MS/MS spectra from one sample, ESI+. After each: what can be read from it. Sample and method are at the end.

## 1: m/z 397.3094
m_z=69.0700 | rel=0.05 | assignment=C5H9+
m_z=81.0700 | rel=0.06 | assignment=C6H9+
m_z=93.0696 | rel=0.05 | assignment=C7H9+
m_z=95.0854 | rel=0.05 | assignment=C7H11+
m_z=105.0700 | rel=0.06 | assignment=C8H9+
m_z=107.0854 | rel=0.17 | assignment=C8H11+
m_z=119.0852 | rel=0.08 | assignment=C9H11+
m_z=121.1012 | rel=0.04 | assignment=C9H13+
m_z=133.1007 | rel=0.08 | assignment=C10H13+
m_z=135.1173 | rel=0.05 | assignment=C10H15+
m_z=145.1011 | rel=0.05 | assignment=C11H13+
m_z=147.0630 | rel=0.04
m_z=159.1166 | rel=0.18 | assignment=C12H15+
m_z=161.1329 | rel=0.06 | assignment=C12H17+
m_z=173.1319 | rel=0.06 | assignment=C13H17+
m_z=185.1327 | rel=0.05 | assignment=C14H17+
m_z=197.1313 | rel=0.05
m_z=199.1480 | rel=0.04 | assignment=C15H19+
m_z=228.2180 | rel=0.05
m_z=240.8726 | rel=0.05
m_z=282.3360 | rel=0.05
m_z=295.7004 | rel=0.06
m_z=397.3090 | rel=1.00 | assignment=C27H41O2+ precursor
The ion is C27H41O2+. Likely class: Steroids and steroid derivatives. tR 5.8 min.
Structure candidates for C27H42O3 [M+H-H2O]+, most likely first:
- delta7-Dafachronic acid, CC(CCCC(C)C1CCC2C3=CCC4CC(=O)CCC4(C)C3CCC21C)C(=O)O (7%)
- CC(CCC(=O)C(C)(C)O)C1CCC2C3=CC=C4CC(O)CCC4(C)C3CCC21C (6%)
- CC(CO)CCC(=O)C(C)C1=CCC2C3CC=C4CC(O)CCC4(C)C3CCC12C (5%)
- CC(CCC=O)C1CCC2(C)C3CC=C4C(CCC(O)C4(C)C)C3(C)C(=O)CC12C (5%)
- something else (77%)

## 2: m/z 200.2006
m_z=55.0171 | rel=0.03 | assignment=C3H3O+
m_z=57.0702 | rel=0.04 | assignment=C4H9+
m_z=64.9777 | rel=0.05
m_z=70.0018 | rel=0.02
m_z=71.0856 | rel=0.04 | assignment=C5H11+
m_z=74.0966 | rel=0.26 | assignment=C4H12N+
m_z=81.0701 | rel=0.03 | assignment=C6H9+
m_z=88.0756 | rel=0.23 | assignment=C4H10NO+
m_z=100.0757 | rel=0.07 | assignment=C5H10NO+
m_z=102.0909 | rel=0.05 | assignment=C5H12NO+ loss of C7H14
m_z=131.0855 | rel=0.04
m_z=135.9697 | rel=0.04
m_z=145.1010 | rel=0.13
m_z=146.8769 | rel=0.03
m_z=153.8907 | rel=0.03
m_z=159.1167 | rel=0.12
m_z=173.1328 | rel=0.03
m_z=200.2004 | rel=1.00 | assignment=C12H26NO+ precursor
Ion C12H26NO+, likely [M+H]+ of C12H25NO; structure open. tR 6.0 min.
Structure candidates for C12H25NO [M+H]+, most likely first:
- N,N-diethyloctanamide, CCCCCCCC(=O)N(CC)CC (22%)
- Dodecanamide, CCCCCCCCCCCC(N)=O (16%)
- something else (62%)

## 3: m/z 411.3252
m_z=55.0546 | rel=0.10 | assignment=C4H7+
m_z=81.0698 | rel=0.07 | assignment=C6H9+
m_z=93.0694 | rel=0.06 | assignment=C7H9+
m_z=95.0854 | rel=0.26 | assignment=C7H11+
m_z=105.0696 | rel=0.10 | assignment=C8H9+
m_z=107.0853 | rel=0.33 | assignment=C8H11+
m_z=109.1009 | rel=0.34 | assignment=C8H13+
m_z=119.0855 | rel=0.10 | assignment=C9H11+
m_z=121.1010 | rel=0.22 | assignment=C9H13+
m_z=131.0855 | rel=0.08 | assignment=C10H11+
m_z=133.1014 | rel=0.12 | assignment=C10H13+
m_z=135.1165 | rel=0.10 | assignment=C10H15+
m_z=149.0961 | rel=1.00 | assignment=C10H13O+
m_z=149.1328 | rel=0.07 | assignment=C11H17+
m_z=161.1321 | rel=0.19 | assignment=C12H17+
m_z=173.1316 | rel=0.07 | assignment=C13H17+
m_z=175.1481 | rel=0.24 | assignment=C13H19+
m_z=187.1480 | rel=0.07 | assignment=C14H19+
m_z=189.1631 | rel=0.08 | assignment=C14H21+
m_z=199.1482 | rel=0.10 | assignment=C15H19+
m_z=203.1435 | rel=0.07 | assignment=C14H19O+
m_z=210.2436 | rel=0.06
m_z=217.1590 | rel=0.19 | assignment=C15H21O+
m_z=327.2659 | rel=0.07
m_z=355.2627 | rel=0.08 | assignment=C24H35O2+ loss of C4H8
m_z=393.3163 | rel=0.07 | assignment=C28H41O+ loss of H2O
m_z=409.2740 | rel=0.06
m_z=411.3242 | rel=0.25 | assignment=C28H43O2+ precursor
The ion is C28H43O2+. tR 6.1 min.

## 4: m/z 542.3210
m_z=54.9408 | rel=0.05
m_z=69.0701 | rel=0.06 | assignment=C5H9+
m_z=81.0699 | rel=0.07 | assignment=C6H9+
m_z=86.0964 | rel=0.35 | assignment=C5H12N+
m_z=95.0853 | rel=0.06 | assignment=C7H11+
m_z=104.1069 | rel=0.23 | assignment=C5H14NO+
m_z=109.9846 | rel=0.06 | assignment=C2HNNaO3+
m_z=146.9818 | rel=1.00 | assignment=C2H5NaO4P+
m_z=252.2751 | rel=0.06
m_z=337.2721 | rel=0.29
m_z=483.2485 | rel=0.34 | assignment=C23H41NaO7P+ loss of C3H9N
m_z=542.3206 | rel=0.09 | assignment=C26H50NNaO7P+ precursor
Ion C26H50NNaO7P+, likely [M+Na]+ of C26H50NO7P; structure open. Likely class: Glycerophospholipids. tR 5.9 min.

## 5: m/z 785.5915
m_z=81.0699 | rel=0.04 | assignment=C6H9+
m_z=95.0853 | rel=0.05 | assignment=C7H11+
m_z=107.0854 | rel=0.03
m_z=109.1011 | rel=0.05 | assignment=C8H13+
m_z=121.1013 | rel=0.04 | assignment=C9H13+
m_z=135.1165 | rel=0.06 | assignment=C10H15+
m_z=147.1167 | rel=0.06 | assignment=C11H15+
m_z=149.1326 | rel=0.05 | assignment=C11H17+
m_z=161.1323 | rel=0.05 | assignment=C12H17+
m_z=163.1479 | rel=0.03
m_z=167.1065 | rel=0.03
m_z=175.1478 | rel=0.05 | assignment=C13H19+
m_z=181.1223 | rel=0.04
m_z=189.1633 | rel=0.04
m_z=195.1370 | rel=0.06 | assignment=C12H19O2+
m_z=201.1633 | rel=0.03
m_z=203.1799 | rel=0.03
m_z=215.1790 | rel=0.07 | assignment=C16H23+
m_z=221.1533 | rel=0.05 | assignment=C14H21O2+
m_z=229.1952 | rel=0.04
m_z=243.2114 | rel=0.05 | assignment=C18H27+
m_z=247.1683 | rel=0.04 | assignment=C16H23O2+
m_z=261.1838 | rel=0.05 | assignment=C17H25O2+
m_z=275.2006 | rel=0.03
m_z=321.2571 | rel=0.05 | assignment=C24H33+
m_z=339.2681 | rel=0.12 | assignment=C24H35O+
m_z=357.2785 | rel=1.00 | assignment=C24H37O2+
m_z=358.2819 | rel=0.12
The ion is C48H81O8+. Likely class: Steroids and steroid derivatives. tR 5.8 min.
Structure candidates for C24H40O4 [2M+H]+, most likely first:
- Deoxycholic acid, CC(CCC(=O)O)C1CCC2C3CCC4CC(O)CCC4(C)C3CC(O)C12C (30%)
- ChenoDeoxyCholic acid, CC(CCC(=O)O)C1CCC2C3C(O)CC4CC(O)CCC4(C)C3CCC12C (13%)
- Hyodeoxycholic acid, CC(CCC(=O)O)C1CCC2C3CC(O)C4CC(O)CCC4(C)C3CCC12C (5%)
- CC(CCC(=O)O)C1CCC2C3CCC4CC(O)CCC4(C)C3C(O)CC12C (4%)
- 1beta,3alpha-Dihydroxy-5beta-cholan-24-oic Acid, CC(CCC(=O)O)C1CCC2C3CCC4CC(O)CC(O)C4(C)C3CCC12C (3%)
- something else (45%)

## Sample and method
Organism or sample type: Rattus norvegicus
Instrument: Q Exactive
Study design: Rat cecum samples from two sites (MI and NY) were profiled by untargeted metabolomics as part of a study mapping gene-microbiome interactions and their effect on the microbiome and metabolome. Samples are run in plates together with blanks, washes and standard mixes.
Material: cecum
Method: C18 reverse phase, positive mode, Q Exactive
Setting: site MI
Extract: 50% MeOH
Project: CMI - SEED - Cecum Metabolomics
Keywords: rat, cecum, SEED, CMI
Accession: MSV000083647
